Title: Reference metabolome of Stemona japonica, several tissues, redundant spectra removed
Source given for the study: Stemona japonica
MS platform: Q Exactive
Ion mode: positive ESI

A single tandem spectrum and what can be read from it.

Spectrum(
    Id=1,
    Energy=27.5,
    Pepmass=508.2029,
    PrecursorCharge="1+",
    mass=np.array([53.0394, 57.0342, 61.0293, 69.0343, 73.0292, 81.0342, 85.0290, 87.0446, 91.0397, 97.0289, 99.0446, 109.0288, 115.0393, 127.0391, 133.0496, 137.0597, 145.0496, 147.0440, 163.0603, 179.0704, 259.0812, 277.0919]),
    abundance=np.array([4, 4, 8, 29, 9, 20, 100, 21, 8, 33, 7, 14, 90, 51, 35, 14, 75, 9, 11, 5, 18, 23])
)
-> C21H34NO13+; most likely C21H30O13 as [M+NH4]+. No structure assigned.
Peaks:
- m/z 53.0394 C4H5+
- m/z 57.0342 C3H5O+
- m/z 61.0293 C2H5O2+
- m/z 69.0343 C4H5O+
- m/z 73.0292 C3H5O2+
- m/z 81.0342 C5H5O+
- m/z 85.0290 C4H5O2+
- m/z 87.0446 C4H7O2+
- m/z 91.0397 C3H7O3+
- m/z 97.0289 C5H5O2+
- m/z 99.0446 C5H7O2+
- m/z 109.0288 C6H5O2+
- m/z 115.0393 C5H7O3+
- m/z 127.0391 C6H7O3+
- m/z 133.0496 C5H9O4+
- m/z 137.0597 C8H9O2+
- m/z 145.0496 C6H9O4+
- m/z 147.0440 C9H7O2+
- m/z 163.0603 C6H11O5+
- m/z 179.0704 C10H11O3+
- m/z 259.0812 C11H15O7+
- m/z 277.0919 C11H17O8+
